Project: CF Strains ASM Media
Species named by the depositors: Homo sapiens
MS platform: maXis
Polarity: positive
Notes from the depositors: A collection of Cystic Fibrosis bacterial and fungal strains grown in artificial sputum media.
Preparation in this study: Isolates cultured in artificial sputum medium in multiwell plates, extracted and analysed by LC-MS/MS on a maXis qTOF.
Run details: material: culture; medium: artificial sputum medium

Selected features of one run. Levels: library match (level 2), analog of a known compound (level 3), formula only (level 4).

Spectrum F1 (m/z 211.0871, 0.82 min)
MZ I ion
115.056 5
140.051 8 C10H6N+
145.078 5
167.062 5 C11H7N2+
168.068 100
169.075 6 C11H9N2+
179.057 5
181.074 15
182.083 14
183.095 19
184.098 4
193.074 4
196.065 25
197.069 14 C12H9N2O+
211.085 27 C13H11N2O+ (precursor)
ID: Putatively Pyocyanin (C13H10N2O, [M+H]+): Cn1c2cccc(=O)c-2nc2ccccc21. (Diazanaphthalenes)

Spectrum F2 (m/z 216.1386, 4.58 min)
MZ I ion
91.040 11
92.048 7
98.978 7
114.056 9
116.046 9
117.050 7
120.046 15
127.861 9
128.061 7
130.065 25 C9H8N+
136.933 9
144.040 8
157.068 7
158.061 13 C10H8NO+
159.068 100
160.076 8 C10H10NO+
172.076 14 C11H10NO+
173.081 13
178.044 10
184.078 16
186.071 7
216.139 17 C14H18NO+ (precursor)
ID: Likely formula C14H17NO ([M+H]+, ion C14H18NO+). Class: Quinolines and derivatives. Confidence 0.99.
Ranked candidates for C14H17NO [M+H]+: Pseudane V, CCCCCc1cc(=O)c2ccccc2[nH]1, p=0.32; 2-isopentylquinoline-4-one, CC(C)CCc1cc(=O)c2ccccc2[nH]1, p=0.07; something else, p=0.61

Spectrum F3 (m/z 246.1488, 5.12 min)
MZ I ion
87.008 14
92.056 12
95.051 11
96.981 13
103.055 16 C8H7+
116.051 15 C8H6N+
130.065 23 C9H8N+
142.061 11
149.960 13
158.062 46
159.067 100
161.084 12
162.057 8
170.058 13
172.076 39 C11H10NO+
173.076 8
176.072 12
186.092 34 C12H12NO+
187.130 12
189.147 11
228.140 8 C15H18NO+
246.147 30 C15H20NO2+ (precursor)
ID: Likely formula C15H19NO2 ([M+H]+, ion C15H20NO2+). Class: Quinolines and derivatives. Confidence 0.91.
Ranked candidates for C15H19NO2 [M+H]+: 2-(pentoxymethyl)-1H-quinolin-4-one, CCCCCOCc1cc(=O)c2ccccc2[nH]1, p=0.07; 2-(4-ethoxybutyl)-1H-quinolin-4-one, CCOCCCCc1cc(=O)c2ccccc2[nH]1, p=0.06; CC(C)C(C)(O)Cc1cc(=O)c2ccccc2[nH]1 (in silico), p=0.05; CC(C)C(C)C(O)c1cc(=O)c2ccccc2[nH]1 (in silico), p=0.03; something else, p=0.79

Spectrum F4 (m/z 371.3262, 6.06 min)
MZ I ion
82.077 5
85.011 5
95.086 5 C7H11+
96.114 5
110.081 7
111.115 6
164.957 6
170.053 7
174.055 5
180.092 5
200.089 5
204.138 6 C13H18NO+
211.205 9 C14H27O+
212.215 13
227.144 7
259.127 7
264.026 5
268.264 100 C17H34NO+
269.269 21
311.270 5 C18H35N2O2+
332.215 5
353.349 5
ID: Composition C21H43N2O3+; not identified further. Confidence 0.95.

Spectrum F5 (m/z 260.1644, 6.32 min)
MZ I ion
72.079 8
76.927 7
78.049 8
104.047 7
111.039 7
117.035 7 C8H5O+
130.063 8
133.056 6
134.071 7
142.061 7
146.061 49 C9H8NO+
147.067 15
157.065 7 C11H9O+
164.929 7
174.056 8 C10H8NO2+
175.064 100
176.063 22
176.102 8
188.071 23 C11H10NO2+
189.076 7
202.099 9
260.167 52 C16H22NO2+ (precursor)
ID: Likely formula C16H21NO2 ([M+H]+, ion C16H22NO2+). Class: Quinolines and derivatives. Confidence 0.98.
Ranked candidates for C16H21NO2 [M+H]+: 2-heptyl-3-hydroxy-4(1H)-Quinolone, CCCCCCCc1nc2ccccc2c(O)c1O, p=0.32; something else, p=0.68

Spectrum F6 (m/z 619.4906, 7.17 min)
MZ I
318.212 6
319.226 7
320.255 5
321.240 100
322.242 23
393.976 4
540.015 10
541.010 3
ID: Composition C36H68NaO6+; not identified further. Confidence 0.90.

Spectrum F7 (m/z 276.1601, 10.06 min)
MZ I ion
117.035 9
128.050 10 C9H6N+
131.073 8
132.061 9
146.060 52 C9H8NO+
147.070 71
148.075 11
154.078 9
159.087 9
170.055 9
174.053 8
175.064 100
176.066 11
188.070 58 C11H10NO2+
197.078 8
202.090 13
205.100 9 C16H13+
263.117 9
274.180 65
274.240 10
274.269 12
276.164 9
ID: Likely formula C16H21NO3 ([M+H]+, ion C16H22NO3+). Confidence 0.97.

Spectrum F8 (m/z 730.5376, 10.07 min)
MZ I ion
80.950 7
101.070 5
106.963 5
109.101 6 C8H13+
125.003 12
137.138 6
144.120 5
147.123 5
156.871 6
163.139 5
184.073 100 C5H15NO4P+
195.002 5
238.227 6
320.058 6
341.347 5
487.434 5 C29H59O5+
549.492 5
589.521 19 C38H69O4+
590.531 11
592.537 7
727.477 8
727.966 13
ID: Composition C40H77NO8P+; not identified further. Class: Glycerophospholipids. Confidence 0.99.
